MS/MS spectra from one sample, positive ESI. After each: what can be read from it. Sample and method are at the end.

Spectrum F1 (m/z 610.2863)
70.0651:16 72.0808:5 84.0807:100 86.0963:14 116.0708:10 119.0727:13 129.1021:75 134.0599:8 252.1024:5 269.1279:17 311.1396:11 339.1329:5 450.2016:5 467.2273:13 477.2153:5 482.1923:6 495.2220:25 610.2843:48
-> C31H40N5O8+; most likely C31H39N5O8 as [M+H]+. No structure assigned. Class: Carboxylic acids and derivatives. Observed at 4.0 min.
Peak formulas, by exact mass: 610.2843 precursor; 495.2220 C26H31N4O6+ (loss of C5H9NO2); 482.1923 C25H28N3O7+ (loss of C6H12N2O); 467.2273 C25H31N4O5+ (loss of C6H9NO3); 450.2016 C25H28N3O5+ (loss of C6H12N2O3); 339.1329 C19H19N2O4+; 311.1396 C18H19N2O3+; 269.1279 C16H17N2O2+; 252.1024 C16H14NO2+; 134.0599 C8H8NO+; 129.1021 C6H13N2O+; 119.0727 C8H9N+•; 116.0708 C5H10NO2+; 86.0963 C5H12N+; 84.0807 C5H10N+; 72.0808 C4H10N+; 70.0651 C4H8N+

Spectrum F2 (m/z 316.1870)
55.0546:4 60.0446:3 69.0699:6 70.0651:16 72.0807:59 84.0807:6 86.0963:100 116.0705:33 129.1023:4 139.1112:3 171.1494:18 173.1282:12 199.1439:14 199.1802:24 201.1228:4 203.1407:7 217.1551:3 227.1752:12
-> C14H26N3O5+; most likely C14H25N3O5 as [M+H]+. No structure assigned. Observed at 3.5 min.
Peak formulas, by exact mass: 227.1752 C12H23N2O2+ (loss of C2H3NO3); 199.1802 C11H23N2O+ (loss of C3H3NO4); 199.1439 C10H19N2O2+ (loss of C4H7NO3); 173.1282 C8H17N2O2+ (loss of C6H9NO3); 171.1494 C9H19N2O+ (loss of C5H7NO4); 116.0705 C5H10NO2+; 86.0963 C5H12N+; 84.0807 C5H10N+; 72.0807 C4H10N+; 70.0651 C4H8N+; 69.0699 C5H9+; 55.0546 C4H7+

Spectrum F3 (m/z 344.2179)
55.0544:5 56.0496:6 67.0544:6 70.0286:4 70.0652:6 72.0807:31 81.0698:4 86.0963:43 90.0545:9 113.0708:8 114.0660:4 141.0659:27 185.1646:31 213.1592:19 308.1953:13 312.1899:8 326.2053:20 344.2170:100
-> C16H30N3O5+; most likely C16H29N3O5 as [M+H]+. No structure assigned. Observed at 4.3 min.
Peak formulas, by exact mass: 344.2170 precursor; 308.1953 C16H26N3O3+ (loss of 2 H2O); 213.1592 C11H21N2O2+ (loss of C5H9NO3); 185.1646 C10H21N2O+ (loss of C6H9NO4); 141.0659 C6H9N2O2+; 114.0660 C4H8N3O+; 113.0708 C5H9N2O+; 90.0545 C3H8NO2+; 86.0963 C5H12N+; 81.0698 C6H9+; 72.0807 C4H10N+; 70.0652 C4H8N+; 70.0286 C3H4NO+; 67.0544 C5H7+; 56.0496 C3H6N+; 55.0544 C4H7+

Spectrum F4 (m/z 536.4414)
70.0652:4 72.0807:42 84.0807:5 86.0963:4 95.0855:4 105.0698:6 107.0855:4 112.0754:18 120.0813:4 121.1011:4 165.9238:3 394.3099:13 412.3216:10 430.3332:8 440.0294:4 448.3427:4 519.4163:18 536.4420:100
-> C31H58N3O4+; most likely C31H57N3O4 as [M+H]+. No structure assigned. Class: Steroids and steroid derivatives. Observed at 4.7 min.
Ranked candidates for C31H57N3O4 [M+H]+: CC(CCC(=O)NCCCNCCCCN)C1CCC2C3C(O)C(O)C4CC(O)CCC4(C)C3CCC12C (in silico), p=10%; CC(CCC(=O)NCCCNCCCCN)C1C(O)CC2C3C(O)CC4CC(O)CCC4(C)C3CCC21C (in silico), p=5%; something else, p=85%
Peak formulas, by exact mass: 536.4420 precursor; 519.4163 C31H55N2O4+ (loss of NH3); 448.3427 C27H46NO4+ (loss of C4H12N2); 121.1011 C9H13+; 120.0813 C8H10N+; 112.0754 C6H10NO+; 107.0855 C8H11+; 105.0698 C8H9+; 95.0855 C7H11+; 86.0963 C5H12N+; 84.0807 C5H10N+; 72.0807 C4H10N+; 70.0652 C4H8N+

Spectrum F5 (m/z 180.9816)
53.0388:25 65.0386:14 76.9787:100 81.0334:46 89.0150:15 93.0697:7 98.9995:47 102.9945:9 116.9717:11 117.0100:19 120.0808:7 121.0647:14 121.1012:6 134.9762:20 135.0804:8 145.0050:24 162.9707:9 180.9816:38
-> Ion formula C6H7Cl2O2+; adduct and structure open. Observed at 3.8 min.
Peak formulas, by exact mass: 180.9816 precursor; 162.9707 C6H5Cl2O+ (loss of H2O); 145.0050 C6H6ClO2+ (loss of HCl); 134.9762 C5H5Cl2+ (loss of CH2O2); 117.0100 C5H6ClO+ (loss of CHClO); 102.9945 C4H4ClO+ (loss of C2H3ClO); 98.9995 C5H4Cl+ (loss of CH3ClO2); 89.0150 C4H6Cl+ (loss of C2HClO2); 81.0334 C5H5O+ (loss of CH2Cl2O); 76.9787 C2H2ClO+ (loss of C4H5ClO); 65.0386 C5H5+ (loss of CH2Cl2O2); 53.0388 C4H5+ (loss of C2H2Cl2O2)

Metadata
Species: Mus musculus
Acquired on: Q Exactive
Study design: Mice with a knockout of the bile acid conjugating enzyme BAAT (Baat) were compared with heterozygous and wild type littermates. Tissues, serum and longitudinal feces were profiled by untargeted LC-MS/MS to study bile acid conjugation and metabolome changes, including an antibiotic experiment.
Extract: 70% methanol
Material: cecum
Title: BAAT knockout mouse metabolome
Accession: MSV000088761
